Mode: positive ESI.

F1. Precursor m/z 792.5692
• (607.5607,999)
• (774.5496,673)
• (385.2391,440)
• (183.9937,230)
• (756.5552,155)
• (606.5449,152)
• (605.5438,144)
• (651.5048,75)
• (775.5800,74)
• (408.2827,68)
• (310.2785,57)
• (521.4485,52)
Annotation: phosphatidylserine; PS 36:0; C42H82NO10P; [M+H]+. RT 25.5 min.
Peak assignments: 385.2391 = C27H31NO+• | 606.5449 = C38H72NO4+

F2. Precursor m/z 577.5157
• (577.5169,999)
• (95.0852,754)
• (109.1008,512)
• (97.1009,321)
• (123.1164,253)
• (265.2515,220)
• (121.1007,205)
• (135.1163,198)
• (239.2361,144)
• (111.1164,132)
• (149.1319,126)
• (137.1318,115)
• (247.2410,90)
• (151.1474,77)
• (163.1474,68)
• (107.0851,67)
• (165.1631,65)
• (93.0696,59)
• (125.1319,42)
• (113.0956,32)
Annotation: The ion is C37H69O4+. Likely class: Glycerolipids. RT 25.6 min.
Peak assignments: 93.0696 = C7H9+ | 95.0852 = C7H11+ | 97.1009 = C7H13+ | 107.0851 = C8H11+ | 109.1008 = C8H13+ | 111.1164 = C8H15+ | 113.0956 = C7H13O+ | 121.1007 = C9H13+ | 123.1164 = C9H15+ | 125.1319 = C9H17+ | 135.1163 = C10H15+ | 137.1318 = C10H17+ | 149.1319 = C11H17+ | 151.1474 = C11H19+ | 163.1474 = C12H19+ | 165.1631 = C12H21+ | 239.2361 = C16H31O+ | 247.2410 = C18H31+ | 265.2515 = C18H33O+ | 577.5169 = precursor

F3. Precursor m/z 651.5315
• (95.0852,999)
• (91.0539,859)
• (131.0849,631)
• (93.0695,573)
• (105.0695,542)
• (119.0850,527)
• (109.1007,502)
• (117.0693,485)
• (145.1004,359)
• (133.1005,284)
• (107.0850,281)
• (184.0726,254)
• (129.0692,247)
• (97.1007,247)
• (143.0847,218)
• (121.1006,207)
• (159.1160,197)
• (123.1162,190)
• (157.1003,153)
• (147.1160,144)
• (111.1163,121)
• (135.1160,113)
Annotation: C43H71O4+; most likely C43H72O5 as [M+H-H2O]+. No structure assigned. Likely class: Glycerolipids. RT 25.8 min.
Peak assignments: 91.0539 = C7H7+ | 93.0695 = C7H9+ | 95.0852 = C7H11+ | 97.1007 = C7H13+ | 105.0695 = C8H9+ | 107.0850 = C8H11+ | 109.1007 = C8H13+ | 111.1163 = C8H15+ | 117.0693 = C9H9+ | 119.0850 = C9H11+ | 121.1006 = C9H13+ | 123.1162 = C9H15+ | 129.0692 = C10H9+ | 131.0849 = C10H11+ | 133.1005 = C10H13+ | 135.1160 = C10H15+ | 143.0847 = C11H11+ | 145.1004 = C11H13+ | 147.1160 = C11H15+ | 157.1003 = C12H13+ | 159.1160 = C12H15+ | 184.0726 = C9H12O4+•

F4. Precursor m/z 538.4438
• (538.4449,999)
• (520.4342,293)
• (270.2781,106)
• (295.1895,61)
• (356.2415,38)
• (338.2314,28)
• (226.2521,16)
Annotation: Tentative composition C32H60NO5+. RT 25.8 min.
Peak assignments: 226.2521 = C15H32N+ | 270.2781 = C17H36NO+ | 295.1895 = C17H27O4+ | 338.2314 = C19H32NO4+ | 356.2415 = C19H34NO5+ | 520.4342 = C32H58NO4+ | 538.4449 = precursor

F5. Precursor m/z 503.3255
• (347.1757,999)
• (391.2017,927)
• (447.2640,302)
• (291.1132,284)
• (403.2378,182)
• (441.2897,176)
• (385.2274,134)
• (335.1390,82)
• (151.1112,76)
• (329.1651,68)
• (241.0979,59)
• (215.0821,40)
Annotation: C30H48O4P+; most likely C30H47O4P as [M+H]+. No structure assigned. Likely class: Benzene and substituted derivatives. RT 25.8 min.
Candidates for C30H47O4P [M+H]+, with the chance of each: bis(2,4-ditert-butylphenyl) 2-hydroxyethyl phosphite, CC(C)(C)c1ccc(OP(OCCO)Oc2ccc(C(C)(C)C)cc2C(C)(C)C)c(C(C)(C)C)c1: 42% | none of these: 58%
Peak assignments: 151.1112 = C10H15O+ | 215.0821 = C10H16O3P+ | 241.0979 = C12H18O3P+ | 291.1132 = C16H20O3P+ | 335.1390 = C18H24O4P+ | 347.1757 = C20H28O3P+ | 391.2017 = C22H32O4P+ | 403.2378 = C24H36O3P+ | 447.2640 = C26H40O4P+

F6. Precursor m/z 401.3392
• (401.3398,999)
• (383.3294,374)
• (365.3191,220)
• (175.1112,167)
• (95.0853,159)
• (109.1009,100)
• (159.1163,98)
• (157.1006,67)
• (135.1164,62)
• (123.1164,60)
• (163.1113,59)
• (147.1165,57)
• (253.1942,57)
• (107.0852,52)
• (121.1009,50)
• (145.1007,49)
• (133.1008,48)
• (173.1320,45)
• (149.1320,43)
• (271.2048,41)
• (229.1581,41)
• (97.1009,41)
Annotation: C27H45O2+; most likely C27H44O2 as [M+H]+. No structure assigned. Likely class: Steroids and steroid derivatives. RT 26.0 min.
Candidates for C27H44O2 [M+H]+, with the chance of each: CC(C)CCCC(C)C1CCC2C3CC(O)C4=CC(=O)CCC4(C)C3CCC12C: 15% | CC(C)CCCC(C)C1CCC2C3CCC45OC4C(=O)CCC5(C)C3CCC12C: 8% | CC(C)CCCC(C)C1CCC2C3C(O)CC4=CCC(=O)CC4(C)C3CCC12C: 7% | none of these: 70%
Peak assignments: 95.0853 = C7H11+ | 97.1009 = C7H13+ | 107.0852 = C8H11+ | 109.1009 = C8H13+ | 121.1009 = C9H13+ | 123.1164 = C9H15+ | 133.1008 = C10H13+ | 135.1164 = C10H15+ | 145.1007 = C11H13+ | 147.1165 = C11H15+ | 149.1320 = C11H17+ | 157.1006 = C12H13+ | 159.1163 = C12H15+ | 163.1113 = C11H15O+ | 173.1320 = C13H17+ | 175.1112 = C12H15O+ | 229.1581 = C16H21O+ | 271.2048 = C19H27O+ | 365.3191 = C27H41+ | 383.3294 = C27H43O+ | 401.3398 = precursor

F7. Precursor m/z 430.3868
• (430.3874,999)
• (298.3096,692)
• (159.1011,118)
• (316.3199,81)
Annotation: Tentative composition C25H52NO4+. RT 26.0 min.
Peak assignments: 159.1011 = C8H15O3+ | 298.3096 = C19H40NO+ | 316.3199 = C19H42NO2+ | 430.3874 = precursor

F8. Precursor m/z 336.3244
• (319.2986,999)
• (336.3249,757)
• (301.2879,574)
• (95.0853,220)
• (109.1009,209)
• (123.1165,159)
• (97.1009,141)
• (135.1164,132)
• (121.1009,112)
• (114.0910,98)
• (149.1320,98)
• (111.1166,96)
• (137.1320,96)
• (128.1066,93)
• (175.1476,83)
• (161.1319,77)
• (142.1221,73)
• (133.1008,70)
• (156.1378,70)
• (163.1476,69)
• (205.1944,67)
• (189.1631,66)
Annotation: The ion is C22H42NO+. RT 26.2 min.
Peak assignments: 95.0853 = C7H11+ | 97.1009 = C7H13+ | 109.1009 = C8H13+ | 111.1166 = C8H15+ | 114.0910 = C6H12NO+ | 121.1009 = C9H13+ | 123.1165 = C9H15+ | 128.1066 = C7H14NO+ | 133.1008 = C10H13+ | 135.1164 = C10H15+ | 137.1320 = C10H17+ | 142.1221 = C8H16NO+ | 149.1320 = C11H17+ | 156.1378 = C9H18NO+ | 161.1319 = C12H17+ | 163.1476 = C12H19+ | 175.1476 = C13H19+ | 205.1944 = C15H25+ | 301.2879 = C22H37+ | 319.2986 = C22H39O+ | 336.3249 = precursor

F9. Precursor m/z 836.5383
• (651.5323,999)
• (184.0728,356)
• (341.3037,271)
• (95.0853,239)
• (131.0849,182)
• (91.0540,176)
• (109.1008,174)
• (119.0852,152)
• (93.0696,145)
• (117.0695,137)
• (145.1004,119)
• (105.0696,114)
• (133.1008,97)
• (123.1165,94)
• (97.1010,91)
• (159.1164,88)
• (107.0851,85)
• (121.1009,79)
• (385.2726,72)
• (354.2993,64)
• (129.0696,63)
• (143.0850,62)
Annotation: PS 40:6, C46H78NO10P, [M+H]+; phosphatidylserine by its class-specific fragments. RT 26.3 min.
Peak assignments: 91.0540 = C7H7+ | 93.0696 = C7H9+ | 95.0853 = C7H11+ | 97.1010 = C7H13+ | 105.0696 = C8H9+ | 107.0851 = C8H11+ | 109.1008 = C8H13+ | 117.0695 = C9H9+ | 119.0852 = C9H11+ | 121.1009 = C9H13+ | 123.1165 = C9H15+ | 129.0696 = C10H9+ | 131.0849 = C10H11+ | 133.1008 = C10H13+ | 143.0850 = C11H11+ | 145.1004 = C11H13+ | 159.1164 = C12H15+ | 341.3037 = C21H41O3+ | 354.2993 = C21H40NO3+ | 385.2726 = C25H37O3+

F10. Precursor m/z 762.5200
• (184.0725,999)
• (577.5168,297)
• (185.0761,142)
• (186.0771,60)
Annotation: C40H77NO10P+; most likely C40H76NO10P as [M+H]+. No structure assigned. Likely class: Glycerophospholipids. RT 26.4 min.
Peak assignments: 184.0725 = C5H15NO4P+ | 577.5168 = C37H69O4+

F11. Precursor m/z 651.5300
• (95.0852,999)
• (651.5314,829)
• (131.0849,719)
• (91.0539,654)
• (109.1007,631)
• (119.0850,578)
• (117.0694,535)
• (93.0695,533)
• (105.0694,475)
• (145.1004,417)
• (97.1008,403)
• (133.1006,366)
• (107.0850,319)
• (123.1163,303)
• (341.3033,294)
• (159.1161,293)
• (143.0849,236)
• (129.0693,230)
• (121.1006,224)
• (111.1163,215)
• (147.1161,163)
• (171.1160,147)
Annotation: C43H71O4+; most likely C43H72O5 as [M+H-H2O]+. No structure assigned. Likely class: Glycerolipids. RT 26.8 min.
Peak assignments: 91.0539 = C7H7+ | 93.0695 = C7H9+ | 95.0852 = C7H11+ | 97.1008 = C7H13+ | 105.0694 = C8H9+ | 107.0850 = C8H11+ | 109.1007 = C8H13+ | 111.1163 = C8H15+ | 117.0694 = C9H9+ | 119.0850 = C9H11+ | 121.1006 = C9H13+ | 123.1163 = C9H15+ | 129.0693 = C10H9+ | 131.0849 = C10H11+ | 133.1006 = C10H13+ | 143.0849 = C11H11+ | 145.1004 = C11H13+ | 147.1161 = C11H15+ | 159.1161 = C12H15+ | 171.1160 = C13H15+ | 341.3033 = C21H41O3+ | 651.5314 = precursor

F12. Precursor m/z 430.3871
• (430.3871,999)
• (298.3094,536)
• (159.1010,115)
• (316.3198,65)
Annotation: Tentative composition C25H52NO4+. RT 27.0 min.
Peak assignments: 159.1010 = C8H15O3+ | 298.3094 = C19H40NO+ | 316.3198 = C19H42NO2+ | 430.3871 = precursor

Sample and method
Species: Homo sapiens
Instrument: LTQ Orbitrap Velos
Preparation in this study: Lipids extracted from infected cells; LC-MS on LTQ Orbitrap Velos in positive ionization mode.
Time: 24 h post-infection
Strain: 2B4
Method: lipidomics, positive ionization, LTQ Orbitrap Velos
Treatment: mock infection
Material: cells
Dose: MOI 5
Project: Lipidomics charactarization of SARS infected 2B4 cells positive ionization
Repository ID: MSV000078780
